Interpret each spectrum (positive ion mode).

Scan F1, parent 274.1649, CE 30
Very strong | 239.128 [C13H19O4+ loss of H2O + NH3]; 221.118 [C13H17O3+ loss of 2 H2O + NH3]; 193.123 [C12H17O2+ loss of CH7NO3]
Strong | 113.060 [C6H9O2+]; 101.060 [C5H9O2+]; 66.029; 258.840
Medium | 229.140
Ion C13H24NO5+, likely [M+NH4]+ of C13H20O5; structure open. Retention 29.3 min.

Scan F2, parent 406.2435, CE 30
Very strong | 88.112
Strong | 99.044 [C5H7O2+]; 97.065 [C6H9O+]; 169.086 [C9H13O3+]; 123.080 [C8H11O+]; 101.060 [C5H9O2+]; 115.075 [C6H11O2+]; 113.060 [C6H9O2+]
Medium | 59.060; 102.127; 74.096; 111.080 [C7H11O+]; 99.080 [C6H11O+]; 95.085 [C7H11+]; 109.065 [C7H9O+]; 121.101 [C9H13+]; 141.091 [C8H13O2+]; 131.070 [C6H11O3+]; 157.086 [C8H13O3+]; 109.101 [C8H13+]; 137.096 [C9H13O+]; 55.054 [C4H7+]
The ion is C19H36NO8+. Retention 29.3 min.

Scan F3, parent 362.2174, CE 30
Very strong | 99.044 [C5H7O2+]
Strong | 97.065 [C6H9O+]; 113.059 [C6H9O2+]; 101.060 [C5H9O2+]; 74.096; 123.080 [C8H11O+]; 104.992; 111.080 [C7H11O+]; 115.075 [C6H11O2+]
Medium | 157.086 [C8H13O3+]; 88.112; 57.033 [C3H5O+]; 131.070 [C6H11O3+]; 95.085 [C7H11+]; 69.070 [C5H9+]; 169.086 [C9H13O3+]; 55.054 [C4H7+]; 71.049 [C4H7O+]; 85.065 [C5H9O+]; 59.049 [C3H7O+]; 99.080 [C6H11O+]; 109.065 [C7H9O+]
The ion is C17H32NO7+. Retention 29.4 min.

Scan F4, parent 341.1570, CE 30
Very strong | 341.157 [C15H26NaO7+ precursor]; 97.065 [C6H9O+]; 209.078 [C9H14NaO4+]
Strong | 155.105 [C9H15O2+]; 105.872; 135.118
The ion is C15H26NaO7+. This ion alone may not settle the call. Retention 29.2 min.

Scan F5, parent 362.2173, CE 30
Very strong | 99.044 [C5H7O2+]; 97.065 [C6H9O+]
Strong | 113.059 [C6H9O2+]; 101.059 [C5H9O2+]; 74.096; 111.080 [C7H11O+]; 104.992; 123.080 [C8H11O+]; 115.075 [C6H11O2+]
Medium | 157.086 [C8H13O3+]; 88.112; 57.033 [C3H5O+]; 131.070 [C6H11O3+]; 85.065 [C5H9O+]; 59.049 [C3H7O+]; 55.054 [C4H7+]; 169.086 [C9H13O3+]; 69.070 [C5H9+]; 121.101 [C9H13+]; 71.049 [C4H7O+]; 59.060; 99.080 [C6H11O+]
The ion is C17H32NO7+. Retention 29.3 min.

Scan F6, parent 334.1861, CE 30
Very strong | 97.065 [C6H9O+]; 101.060 [C5H9O2+]; 113.060 [C6H9O2+]
Strong | 131.070 [C6H11O3+]; 57.034 [C3H5O+]; 115.076 [C6H11O2+]; 169.086 [C9H13O3+]
The ion is C15H28NO7+. Retention 29.4 min.

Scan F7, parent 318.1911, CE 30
Very strong | 99.044 [C5H7O2+]; 97.065 [C6H9O+]
Strong | 115.075 [C6H11O2+]; 101.060 [C5H9O2+]; 157.086 [C8H13O3+]; 113.059 [C6H9O2+]; 123.080 [C8H11O+]
Medium | 95.085 [C7H11+]; 137.096 [C9H13O+]; 111.080 [C7H11O+]; 74.096; 109.065 [C7H9O+]; 169.086 [C9H13O3+]; 109.101 [C8H13+]; 69.070 [C5H9+]; 125.060 [C7H9O2+]; 59.049 [C3H7O+]; 111.044 [C6H7O2+]
Weak | 95.049 [C6H7O+]; 99.080 [C6H11O+]; 121.101 [C9H13+]; 55.054 [C4H7+]
The ion is C15H28NO6+. Retention 29.4 min.

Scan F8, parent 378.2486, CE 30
Very strong | 97.065 [C6H9O+]; 99.044 [C5H7O2+]
Strong | 101.060 [C5H9O2+]; 74.096 [C4H12N+]; 57.033 [C3H5O+]; 115.075 [C6H11O2+]; 71.049 [C4H7O+]; 55.054 [C4H7+]
The ion is C18H36NO7+. Retention 29.3 min.

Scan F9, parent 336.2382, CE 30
Very strong | 97.064 [C6H9O+]; 115.075 [C6H11O2+]; 101.060 [C5H9O2+]
Strong | 123.081 [C8H11O+]; 74.891; 113.059 [C6H9O2+]; 243.780; 95.084; 53.032
The ion is C16H34NO6+. Retention 29.4 min.

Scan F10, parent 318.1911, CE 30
Very strong | 99.044 [C5H7O2+]; 97.065 [C6H9O+]
Strong | 115.075 [C6H11O2+]; 101.060 [C5H9O2+]; 113.060 [C6H9O2+]; 157.086 [C8H13O3+]; 123.080 [C8H11O+]
Medium | 95.085 [C7H11+]; 111.080 [C7H11O+]; 109.065 [C7H9O+]; 109.101 [C8H13+]; 137.096 [C9H13O+]; 74.096; 69.070 [C5H9+]; 169.086 [C9H13O3+]; 125.060 [C7H9O2+]; 55.054 [C4H7+]; 59.049 [C3H7O+]
Weak | 111.044 [C6H7O2+]; 141.090 [C8H13O2+]; 225.113 [C12H17O4+ loss of C3H11NO2]; 95.049 [C6H7O+]
The ion is C15H28NO6+. Retention 29.3 min.

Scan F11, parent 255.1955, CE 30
Very strong | 111.044 [C6H7O2+]; 191.107
Strong | 139.112 [C9H15O+]; 123.081 [C8H11O+]; 121.101 [C9H13+]; 203.989; 81.101; 109.064 [C7H9O+]
The ion is C15H27O3+. Retention 29.3 min.
Ranked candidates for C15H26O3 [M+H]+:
6-Acetoxydihydrotheaspirane, CC(=O)OC1(C)CCCC(C)(C)C12CCC(C)O2 (46%)
CCCCCC1(O)C(C)=C(C)C(=O)C1COCC (7%)
something else (47%)

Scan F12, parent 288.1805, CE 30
Very strong | 106.086 [C4H12NO2+]
Strong | 88.076 [C4H10NO+]
Medium | 227.202; 97.065 [C6H9O+]; 113.060 [C6H9O2+]
The ion is C14H26NO5+. Retention 29.3 min.

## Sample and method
Source: Caenorhabditis elegans
Mass spectrometer: Thermo Orbitrap ID-X Tribrid
Time: day 1 adult
Material: whole worms (day 1 adults)
Medium: NGM plates with OP50, 51 mM NaCl
Genotype: osm-8(dr170) mutant
Method: positive mode lipidomics, C18
Run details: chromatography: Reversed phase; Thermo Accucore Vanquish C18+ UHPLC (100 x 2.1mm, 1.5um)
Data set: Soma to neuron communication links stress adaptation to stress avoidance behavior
